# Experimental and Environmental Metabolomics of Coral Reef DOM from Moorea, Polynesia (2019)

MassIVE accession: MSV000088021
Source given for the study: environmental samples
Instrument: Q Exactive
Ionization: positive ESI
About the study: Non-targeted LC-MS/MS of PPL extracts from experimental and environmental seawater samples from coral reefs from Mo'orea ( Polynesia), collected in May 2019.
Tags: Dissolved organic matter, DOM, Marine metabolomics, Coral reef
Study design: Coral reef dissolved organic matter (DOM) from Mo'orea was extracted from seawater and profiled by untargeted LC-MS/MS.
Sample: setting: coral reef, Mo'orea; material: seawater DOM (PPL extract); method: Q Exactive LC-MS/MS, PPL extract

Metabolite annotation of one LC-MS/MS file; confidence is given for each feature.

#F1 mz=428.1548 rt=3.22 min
* 301.1074(34) C17H17O5+
* 329.1022(44) C18H17O6+
* 329.1389(32)
* 347.1130(65) C18H19O7+
* 357.1338(31)
* 365.1242(43) C18H21O8+
* 375.1074(62) C19H19O8+
* 375.1452(45)
* 393.1190(100) C19H21O9+
* 411.1271(50)
ID: Ion C19H26NO10+, likely [M+NH4]+ of C19H22O10; structure open. Estimated probability 0.90.

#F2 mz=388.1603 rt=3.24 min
* 87.0442(12) C4H7O2+
* 89.0598(100) C4H9O2+
* 133.0859(68) C6H13O3+
* 177.1122(18) C8H17O4+
* 289.1068(8) C16H17O5+
* 307.1174(9) C16H19O6+
* 317.1018(6) C17H17O6+
* 335.1125(12) C17H19O7+
* 353.1232(14) C17H21O8+
* 371.2279(24)
ID: Ion C17H26NO9+, likely [M+NH4]+ of C17H22O9; structure open. Estimated probability 0.85.

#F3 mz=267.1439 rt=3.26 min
* 89.0598(25) C4H9O2+
* 103.0390(19) C4H7O3+
* 117.0547(100) C5H9O3+
* 133.0860(14) C6H13O3+
* 146.0600(6)
* 222.1129(7)
* 231.1505(10)
* 249.1237(14)
* 249.1593(9)
* 250.1074(10)
ID: Ion C11H23O7+, likely [M+H]+ of C11H22O7; structure open. Estimated probability 0.96.
Structure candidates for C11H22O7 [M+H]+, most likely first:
- COC(=O)COCCOCCOCCOCCO 0.22
- other 0.78

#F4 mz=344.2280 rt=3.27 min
* 87.0441(3)
* 89.0598(100) C4H9O2+
* 131.0703(1)
* 133.0859(71) C6H13O3+
* 177.1121(16) C8H17O4+
* 195.1227(1)
* 221.1383(3)
* 239.1489(3)
* 283.1751(3)
* 327.2014(32) C14H31O8+
ID: heptaethylene glycol, OCCOCCOCCOCCOCCOCCOCCO; C14H30O8, [M+NH4]+. No standard was run. Class: Organooxygen compounds. Estimated probability 0.96.
Structure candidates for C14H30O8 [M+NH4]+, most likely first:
- heptaethylene glycol, OCCOCCOCCOCCOCCOCCOCCO 0.96
- other 0.04

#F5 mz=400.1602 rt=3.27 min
* 273.1124(35) C16H17O4+
* 301.1073(48) C17H17O5+
* 319.1182(56) C17H19O6+
* 329.1019(30) C18H17O6+
* 337.1295(33) C17H21O7+
* 347.1129(79) C18H19O7+
* 347.1498(34)
* 365.0859(31)
* 365.1240(100) C18H21O8+
* 383.1352(54)
ID: Ion C18H26NO9+, likely [M+NH4]+ of C18H22O9; structure open. Estimated probability 0.97.

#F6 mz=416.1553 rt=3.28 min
* 289.1072(37) C16H17O5+
* 317.1021(53) C17H17O6+
* 317.1387(32)
* 335.1129(67) C17H19O7+
* 345.0966(33) C18H17O7+
* 353.1238(45) C17H21O8+
* 363.1072(73) C18H19O8+
* 363.1450(43)
* 381.1182(100) C18H21O9+
* 399.1262(37)
ID: Ion C18H26NO10+, likely [M+NH4]+ of C18H22O10; structure open. Estimated probability 0.98.

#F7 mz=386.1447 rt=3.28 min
* 87.0442(100) C4H7O2+
* 89.0598(22) C4H9O2+
* 131.0704(15) C6H11O3+
* 133.0861(14) C6H13O3+
* 305.1018(20) C16H17O6+
* 333.0965(17) C17H17O7+
* 333.1333(19)
* 351.1072(33) C17H19O8+
* 351.1446(17)
* 369.1190(18) C17H21O9+
ID: Ion formula C17H24NO9+; adduct and structure open. Estimated probability 1.00.

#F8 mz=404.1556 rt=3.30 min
* 87.0442(100) C4H7O2+
* 89.0598(16) C4H9O2+
* 95.0492(4)
* 113.0597(12) C6H9O2+
* 131.0703(15) C6H11O3+
* 133.0860(11) C6H13O3+
* 157.0862(4)
* 175.0967(9) C8H15O4+
* 351.2018(4)
* 369.1180(3)
ID: Tentative composition C17H26NO10+. Estimated probability 0.64.

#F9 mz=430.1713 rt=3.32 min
* 118.0863(43)
* 285.1125(39) C17H17O4+
* 303.1229(43) C17H19O5+
* 331.1180(68) C18H19O6+
* 349.0913(43) C17H17O8+
* 349.1289(80) C18H21O7+
* 359.1126(52) C19H19O7+
* 377.1238(100) C19H21O8+
* 395.0956(41)
* 395.1342(100) C19H23O9+
ID: Ion formula C19H28NO10+; adduct and structure open. Estimated probability 1.00.

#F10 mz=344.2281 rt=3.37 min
* 87.0442(3)
* 89.0598(100) C4H9O2+
* 131.0703(1)
* 133.0860(74) C6H13O3+
* 177.1122(17) C8H17O4+
* 195.1227(1)
* 221.1385(3)
* 239.1491(4)
* 283.1752(3)
* 327.2016(35) C14H31O8+
ID: heptaethylene glycol, OCCOCCOCCOCCOCCOCCOCCO; C14H30O8, [M+NH4]+. No standard was run. Estimated probability 0.96.
Structure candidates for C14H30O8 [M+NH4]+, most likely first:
- heptaethylene glycol, OCCOCCOCCOCCOCCOCCOCCO 0.96
- other 0.04

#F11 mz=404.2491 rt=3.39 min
* 87.0442(100) C4H7O2+
* 89.0598(16) C4H9O2+
* 95.0491(4)
* 113.0597(12) C6H9O2+
* 117.0910(3)
* 131.0703(14) C6H11O3+
* 133.0859(11) C6H13O3+
* 157.0861(4)
* 175.0966(10) C8H15O4+
* 351.2018(4)
ID: Ion formula C16H38NO10+; adduct and structure open. Another ion of the same compound would help confirm this. Estimated probability 0.94.

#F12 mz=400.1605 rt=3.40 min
* 87.0442(30) C4H7O2+
* 273.1122(36) C16H17O4+
* 301.1071(49) C17H17O5+
* 319.1178(62) C17H19O6+
* 329.1017(28) C18H17O6+
* 337.1290(36) C17H21O7+
* 347.1127(69) C18H19O7+
* 347.1498(33)
* 365.1236(100) C18H21O8+
* 383.1350(55) C18H23O9+
ID: Ion formula C18H26NO9+; adduct and structure open. Estimated probability 1.00.

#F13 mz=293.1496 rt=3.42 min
* 158.0603(6) C10H8NO+
* 229.1330(6) C14H17N2O+
* 233.1306(4)
* 247.1459(8)
* 257.1294(6) C15H17N2O2+
* 261.1235(5) C14H17N2O3+
* 275.0851(4)
* 275.1391(67) C15H19N2O3+
* 276.1233(5) C15H18NO4+
* 293.1501(100) C15H21N2O4+ precursor
ID: Ion formula C15H21N2O4+; adduct and structure open. Estimated probability 1.00.

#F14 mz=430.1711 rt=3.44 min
* 87.0442(68) C4H7O2+
* 303.1229(34) C17H19O5+
* 331.1178(72) C18H19O6+
* 349.1283(72) C18H21O7+
* 359.1123(46) C19H19O7+
* 367.1395(34) C18H23O8+
* 377.1234(95) C19H21O8+
* 395.0952(33)
* 395.1339(100) C19H23O9+
* 413.1488(39)
ID: Ion C19H28NO10+, likely [M+NH4]+ of C19H24O10; structure open. Estimated probability 0.97.

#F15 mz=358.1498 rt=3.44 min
* 87.0442(30) C4H7O2+
* 89.0598(59) C4H9O2+
* 103.0390(100) C4H7O3+
* 131.0703(13) C6H11O3+
* 133.0859(51) C6H13O3+
* 147.0652(12) C6H11O4+
* 175.0966(8) C8H15O4+
* 177.1122(9) C8H17O4+
* 207.1226(7) C9H19O5+
* 341.1811(22)
ID: Ion C16H24NO8+, likely [M+NH4]+ of C16H20O8; structure open. Estimated probability 0.96.

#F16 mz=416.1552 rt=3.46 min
* 89.0598(70) C4H9O2+
* 103.0390(85) C4H7O3+
* 133.0860(55) C6H13O3+
* 289.1073(40) C16H17O5+
* 317.1022(52) C17H17O6+
* 335.1128(72) C17H19O7+
* 353.1234(40) C17H21O8+
* 363.1072(72) C18H19O8+
* 363.1450(53)
* 381.1181(100) C18H21O9+
ID: Ion C18H26NO10+, likely [M+NH4]+ of C18H22O10; structure open. Estimated probability 0.96.

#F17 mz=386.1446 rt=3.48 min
* 87.0442(100) C4H7O2+
* 89.0598(25) C4H9O2+
* 131.0703(18) C6H11O3+
* 305.1027(22) C16H17O6+
* 323.1135(18) C16H19O7+
* 333.0972(20) C17H17O7+
* 333.1342(22)
* 351.1082(33) C17H19O8+
* 351.1452(26)
* 369.1193(21) C17H21O9+
ID: Ion formula C17H24NO9+; adduct and structure open. Estimated probability 1.00.

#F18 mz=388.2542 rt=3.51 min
* 87.0442(5) C4H7O2+
* 89.0598(100) C4H9O2+
* 131.0703(2)
* 133.0859(69) C6H13O3+
* 177.1122(17) C8H17O4+
* 221.1384(3)
* 239.1488(1)
* 283.1753(3)
* 327.2015(3)
* 371.2278(22) C16H35O9+
ID: Octaethylene glycol, OCCOCCOCCOCCOCCOCCOCCOCCO; C16H34O9, [M+NH4]+. No standard was run. Estimated probability 0.91.
Structure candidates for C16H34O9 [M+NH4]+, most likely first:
- Octaethylene glycol, OCCOCCOCCOCCOCCOCCOCCOCCO 0.91
- other 0.09

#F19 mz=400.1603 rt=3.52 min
* 87.0442(29) C4H7O2+
* 103.0390(32) C4H7O3+
* 273.1124(32) C16H17O4+
* 301.1073(45) C17H17O5+
* 319.1179(65) C17H19O6+
* 337.1288(36) C17H21O7+
* 347.1128(71) C18H19O7+
* 347.1497(28)
* 365.1238(100) C18H21O8+
* 383.1352(54) C18H23O9+
ID: Ion C18H26NO9+, likely [M+NH4]+ of C18H22O9; structure open. Estimated probability 0.97.

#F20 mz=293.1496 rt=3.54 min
* 162.0912(4) C10H12NO+
* 190.0861(6) C11H12NO2+
* 233.1300(11)
* 234.1130(4) C13H16NO3+
* 247.1438(7) C14H19N2O2+
* 248.1283(10) C14H18NO3+
* 261.1237(6) C14H17N2O3+
* 275.1392(41) C15H19N2O3+
* 276.1225(7) C15H18NO4+
* 293.1503(100) C15H21N2O4+ precursor
ID: Ion formula C15H21N2O4+; adduct and structure open. Estimated probability 1.00.

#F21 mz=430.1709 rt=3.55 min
* 87.0441(100) C4H7O2+
* 89.0598(26) C4H9O2+
* 113.0597(20) C6H9O2+
* 131.0703(15) C6H11O3+
* 133.0859(13) C6H13O3+
* 331.1181(21) C18H19O6+
* 349.1287(23) C18H21O7+
* 359.1125(15) C19H19O7+
* 377.1236(30) C19H21O8+
* 395.1344(31) C19H23O9+
ID: Ion C19H28NO10+, likely [M+NH4]+ of C19H24O10; structure open. Estimated probability 0.99.

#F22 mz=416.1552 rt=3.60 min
* 87.0442(19) C4H7O2+
* 89.0598(46) C4H9O2+
* 103.0390(100) C4H7O3+
* 133.0860(39) C6H13O3+
* 317.1024(20) C17H17O6+
* 335.1130(25) C17H19O7+
* 363.1075(25) C18H19O8+
* 363.1451(20)
* 381.1182(35) C18H21O9+
* 381.1564(17)
ID: Ion C18H26NO10+, likely [M+NH4]+ of C18H22O10; structure open. Estimated probability 0.95.

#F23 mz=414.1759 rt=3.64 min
* 287.1278(40) C17H19O4+
* 315.1228(59) C18H19O5+
* 333.0968(44) C17H17O7+
* 333.1336(70) C18H21O6+
* 343.1177(41) C19H19O6+
* 361.0910(33)
* 361.1284(79) C19H21O7+
* 379.1012(61)
* 379.1398(100) C19H23O8+
* 397.1499(42) C19H25O9+
ID: Ion C19H28NO9+, likely [M+NH4]+ of C19H24O9; structure open. Estimated probability 0.99.

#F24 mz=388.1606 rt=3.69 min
* 87.0442(5) C4H7O2+
* 89.0598(100) C4H9O2+
* 133.0859(70) C6H13O3+
* 177.1121(19) C8H17O4+
* 221.1382(3)
* 283.1753(4)
* 327.2015(3)
* 335.1123(2)
* 353.1231(3)
* 371.2277(25)
ID: Ion C17H26NO9+, likely [M+NH4]+ of C17H22O9; structure open. Estimated probability 0.87.

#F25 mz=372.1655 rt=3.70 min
* 89.0598(25) C4H9O2+
* 99.0441(100) C5H7O2+
* 117.0546(21) C5H9O3+
* 273.1125(25) C16H17O4+
* 291.1233(29) C16H19O5+
* 309.1342(17) C16H21O6+
* 319.1182(40) C17H19O6+
* 337.0921(22)
* 337.1291(51) C17H21O7+
* 355.1400(31) C17H23O8+
ID: Ion C17H26NO8+, likely [M+NH4]+ of C17H22O8; structure open. Estimated probability 0.99.

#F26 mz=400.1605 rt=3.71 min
* 273.1123(32) C16H17O4+
* 301.1073(41) C17H17O5+
* 301.1438(28)
* 319.1178(65) C17H19O6+
* 337.1288(46) C17H21O7+
* 347.1126(71) C18H19O7+
* 347.1497(38)
* 365.1236(100) C18H21O8+
* 365.1610(29)
* 383.1327(55) C18H23O9+
ID: Ion formula C18H26NO9+; adduct and structure open. Estimated probability 1.00.

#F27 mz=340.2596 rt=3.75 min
* 96.0807(23) C6H10N+
* 113.1073(12) C6H13N2+
* 114.0913(23) C6H12NO+
* 208.1810(1)
* 209.1648(53) C12H21N2O+
* 226.1914(6) C12H24N3O+
* 227.1754(23) C12H23N2O2+
* 228.1593(2)
* 322.2490(100) C18H32N3O2+
* 340.2595(83) C18H34N3O3+ precursor
ID: Ion formula C18H34N3O3+; adduct and structure open. Class: Lactams. Estimated probability 0.99.

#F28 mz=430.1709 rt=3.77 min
* 87.0442(100) C4H7O2+
* 89.0598(36) C4H9O2+
* 113.0598(21) C6H9O2+
* 303.1230(22) C17H19O5+
* 331.1177(36) C18H19O6+
* 349.1285(43) C18H21O7+
* 359.1122(22) C19H19O7+
* 367.1395(20) C18H23O8+
* 377.1233(49) C19H21O8+
* 395.1339(59) C19H23O9+
ID: Ion C19H28NO10+, likely [M+NH4]+ of C19H24O10; structure open. Estimated probability 0.99.

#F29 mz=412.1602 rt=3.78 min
* 285.1126(30) C17H17O4+
* 313.1075(39) C18H17O5+
* 313.1442(31)
* 331.1181(60) C18H19O6+
* 349.1294(46) C18H21O7+
* 359.1127(62) C19H19O7+
* 359.1502(48)
* 377.1243(100) C19H21O8+
* 377.1617(41)
* 395.1313(67)
ID: Ion formula C19H26NO9+; adduct and structure open. Estimated probability 0.99.

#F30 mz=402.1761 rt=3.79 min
* 87.0442(72) C4H7O2+
* 89.0598(82) C4H9O2+
* 103.0390(100) C4H7O3+
* 133.0860(61) C6H13O3+
* 303.1234(39) C17H19O5+
* 321.1340(39) C17H21O6+
* 331.1181(31) C18H19O6+
* 349.1291(57) C18H21O7+
* 367.1022(36)
* 367.1399(52) C18H23O8+
ID: Tentative composition C18H28NO9+. Estimated probability 0.60.

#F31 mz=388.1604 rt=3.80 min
* 87.0442(69) C4H7O2+
* 89.0598(100) C4H9O2+
* 117.0546(80) C5H9O3+
* 133.0860(69) C6H13O3+
* 212.1184(87)
* 289.1074(46) C16H17O5+
* 307.1178(61) C16H19O6+
* 325.1284(38) C16H21O7+
* 335.1127(68) C17H19O7+
* 353.1233(81) C17H21O8+
ID: Ion C17H26NO9+, likely [M+NH4]+ of C17H22O9; structure open. Estimated probability 0.99.

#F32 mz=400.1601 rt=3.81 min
* 101.0598(52) C5H9O2+
* 273.1125(36) C16H17O4+
* 301.1073(43) C17H17O5+
* 301.1438(35)
* 319.1178(65) C17H19O6+
* 337.1288(47) C17H21O7+
* 347.1127(69) C18H19O7+
* 347.1498(42)
* 365.1233(100) C18H21O8+
* 383.1345(59) C18H23O9+
ID: Ion formula C18H26NO9+; adduct and structure open. Estimated probability 1.00.

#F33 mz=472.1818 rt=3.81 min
* 87.0442(50) C4H7O2+
* 89.0598(80) C4H9O2+
* 99.0441(55) C5H7O2+
* 133.0860(54) C6H13O3+
* 212.1183(61)
* 373.1279(78) C20H21O7+
* 391.1385(76) C20H23O8+
* 401.1178(52)
* 419.1325(100) C21H23O9+
* 437.1492(93)
ID: Ion formula C21H30NO11+; adduct and structure open. Estimated probability 0.99.

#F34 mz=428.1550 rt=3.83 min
* 329.1388(53)
* 347.1127(62) C18H19O7+
* 347.1498(45)
* 357.1337(42)
* 365.1235(42) C18H21O8+
* 375.1067(63) C19H19O8+
* 375.1450(64)
* 393.1182(100) C19H21O9+
* 393.1562(65)
* 411.1227(54)
ID: Ion C19H26NO10+, likely [M+NH4]+ of C19H22O10; structure open. Estimated probability 0.91.

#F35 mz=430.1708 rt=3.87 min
* 87.0442(100) C4H7O2+
* 89.0598(49) C4H9O2+
* 99.0442(38) C5H7O2+
* 212.1184(36)
* 303.1229(37) C17H19O5+
* 331.1177(53) C18H19O6+
* 349.1284(63) C18H21O7+
* 359.1122(39) C19H19O7+
* 377.1233(78) C19H21O8+
* 395.1339(91) C19H23O9+
ID: Ion C19H28NO10+, likely [M+NH4]+ of C19H24O10; structure open. Estimated probability 0.98.

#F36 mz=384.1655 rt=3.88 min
* 257.1174(26) C16H17O3+
* 285.1123(38) C17H17O4+
* 303.1230(55) C17H19O5+
* 321.1340(43) C17H21O6+
* 331.1177(60) C18H19O6+
* 331.1547(24)
* 349.1289(100) C18H21O7+
* 366.1197(25)
* 367.1401(83) C18H23O8+
* 384.1671(30) C18H26NO8+ precursor
ID: Ion formula C18H26NO8+; adduct and structure open. Estimated probability 1.00.

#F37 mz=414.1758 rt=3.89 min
* 287.1278(39) C17H19O4+
* 315.1228(61) C18H19O5+
* 333.0969(35) C17H17O7+
* 333.1337(67) C18H21O6+
* 343.1176(41) C19H19O6+
* 351.1446(30) C18H23O7+
* 361.1285(77) C19H21O7+
* 379.1008(47)
* 379.1395(100) C19H23O8+
* 397.1504(47) C19H25O9+
ID: Ion C19H28NO9+, likely [M+NH4]+ of C19H24O9; structure open. Estimated probability 0.98.

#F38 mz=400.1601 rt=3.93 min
* 273.1124(32) C16H17O4+
* 301.1073(40) C17H17O5+
* 301.1436(27)
* 319.1179(64) C17H19O6+
* 337.1287(40) C17H21O7+
* 347.1125(58) C18H19O7+
* 347.1497(41)
* 365.1234(100) C18H21O8+
* 365.1613(29)
* 383.1328(49) C18H23O9+
ID: Ion C18H26NO9+, likely [M+NH4]+ of C18H22O9; structure open. Estimated probability 0.99.
